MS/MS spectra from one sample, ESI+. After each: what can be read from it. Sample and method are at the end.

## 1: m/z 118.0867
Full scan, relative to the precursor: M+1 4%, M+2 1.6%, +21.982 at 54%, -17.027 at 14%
[55.0551,20] C4H7+ (loss of CH5NO2);
[55.9353,6];
[55.9463,3];
[56.0504,13] C3H6N+ (loss of C2H6O2);
[56.9431,13];
[57.9357,18];
[58.9436,10];
[59.0500,7] C3H7O+ (loss of C2H5NO);
[59.9312,23];
[70.0660,4] C4H8N+ (loss of CH4O2);
[72.0816,100] C4H10N+ (loss of CH2O2);
[72.9380,38];
[75.9461,9];
[76.9338,7];
[90.9483,20];
[91.0548,4];
[93.9565,3];
[94.9443,3];
[100.0248,3];
[100.0762,3];
[101.0602,11] C5H9O2+ (loss of NH3);
[105.0038,4];
[108.9586,5];
[118.0866,11] precursor
Ion formula C5H12NO2+; adduct and structure open. Class: Carboxylic acids and derivatives. Confidence 0.99. Observed at 1.7 min. Energy setting: 60.

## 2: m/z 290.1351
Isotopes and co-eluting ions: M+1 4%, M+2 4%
[51.9407,10];
[55.9353,46];
[60.0567,13];
[69.0344,17] C4H5O+;
[70.0659,20] C4H8N+;
[72.9380,17];
[80.0503,9] C5H6N+;
[86.0608,83] C4H8NO+;
[87.0448,85] C4H7O2+;
[111.0559,14] C5H7N2O+;
[146.0926,85] C5H12N3O2+;
[200.1032,18] C8H14N3O3+ (loss of C3H6O3);
[272.1250,14] C11H18N3O5+ (loss of H2O);
[290.1353,100] precursor
Ion formula C11H20N3O6+; adduct and structure open. Confidence 0.98. Observed at 1.8 min. Energy setting: 60.

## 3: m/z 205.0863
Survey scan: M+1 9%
[55.0552,3];
[55.9353,13];
[57.0708,12] C4H9+;
[65.0394,43] C5H5+;
[70.0662,3];
[72.0816,4];
[72.9381,15];
[88.0940,2];
[90.9481,7];
[93.0341,8] C6H5O+;
[111.0446,9] C6H7O2+ (loss of C6H6O);
[113.9639,2];
[121.0288,28] C7H5O2+ (loss of C5H8O);
[121.0398,10];
[124.0833,3];
[149.0236,100] C8H5O3+ (loss of C4H8);
[150.0258,2]
[M+H-H2O]+ of C12H14O4: Monobutyl phthalate, CCCCOC(=O)c1ccccc1C(=O)O, or an isomer much like it. Class: Benzene and substituted derivatives. Confidence 0.91. Observed at 1.8 min. Energy setting: 60.
Chance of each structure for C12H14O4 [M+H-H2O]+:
  0.47 Monobutyl phthalate, CCCCOC(=O)c1ccccc1C(=O)O
  0.53 other

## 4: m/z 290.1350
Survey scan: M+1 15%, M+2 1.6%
[51.9409,3];
[55.9353,4];
[56.0503,5] C3H6N+;
[57.0344,7] C3H5O+;
[60.0565,12];
[61.0295,3] C2H5O2+;
[68.0504,6] C4H6N+;
[69.0345,22] C4H5O+;
[70.0659,6] C4H8N+;
[71.0501,3] C4H7O+;
[73.9413,2];
[83.0610,5] C4H7N2+;
[84.0813,4] C5H10N+;
[86.0607,61] C4H8NO+;
[87.0448,65] C4H7O2+;
[90.9483,4];
[96.0453,4] C5H6NO+;
[97.0289,5] C5H5O2+;
[99.0448,4] C5H7O2+;
[104.0708,3] C4H10NO2+;
[111.0556,12] C5H7N2O+;
[114.0670,4] C4H8N3O+;
[128.0816,5] C5H10N3O+;
[146.0927,50] C5H12N3O2+;
[182.0924,5];
[200.1030,11];
[214.1300,3];
[220.0858,3];
[272.1234,19];
[290.1350,100] precursor
Ion formula C11H20N3O6+; adduct and structure open. Confidence 0.98. Observed at 2.0 min. Energy setting: 60.

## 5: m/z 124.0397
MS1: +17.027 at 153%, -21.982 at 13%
[53.0396,3] C4H5+ (loss of C2HNO2);
[55.9353,30];
[64.9282,19];
[68.0504,8] C4H6N+ (loss of C2O2);
[69.0345,2];
[69.9347,4];
[69.9411,2];
[70.9428,3];
[71.9302,2];
[72.9379,3];
[73.9458,4];
[78.0346,7] C5H4N+ (loss of CH2O2);
[79.0188,2] C5H3O+ (loss of CH3NO);
[79.0550,3];
[80.0503,42] C5H6N+ (loss of CO2);
[82.0048,2];
[88.9327,2];
[88.9532,2];
[95.0497,2];
[96.0450,56] C5H6NO+ (loss of CO);
[97.0081,3];
[97.0289,7] C5H5O2+ (loss of HCN);
[105.9353,3];
[105.9555,3];
[106.0045,3];
[107.0006,2];
[124.0397,100] precursor
Ion formula C6H6NO2+; adduct and structure open. Confidence 0.97. Observed at 2.0 min. Energy setting: 60.
Chance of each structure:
  0.16 nicotinic acid, O=C(O)c1cccnc1 as [M+H]+
  0.10 2-hydroxy-1,2-dihydropyridine-3-carboxylic acid, O=C(O)C1=CC=CNC1O as [M+H-H2O]+
  0.08 2-hydroxy-1,2-dihydropyridine-5-carboxylic acid, O=C(O)C1=CNC(O)C=C1 as [M+H-H2O]+
  0.05 2-hydroxy-1,2-dihydropyridine-6-carboxylic acid, O=C(O)C1=CC=CC(O)N1 as [M+H-H2O]+
  0.03 4-(hydroxymethyl)-1H-pyrrole-3-carboxylic acid, O=C(O)c1c[nH]cc1CO as [M+H-H2O]+ (in silico)
  0.58 other

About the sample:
Source: Rattus norvegicus
Acquired on: Thermo Q Exactive Orbitrap
Treatment: normal saline (control)
Health: healthy control
Material: feces
Sample: duration: 2 weeks; chromatography: Reversed phase; ACQUITY UPLC HSS T3 (100 x 2.1mm, 1.8um); concentration: 0.90%
Dataset: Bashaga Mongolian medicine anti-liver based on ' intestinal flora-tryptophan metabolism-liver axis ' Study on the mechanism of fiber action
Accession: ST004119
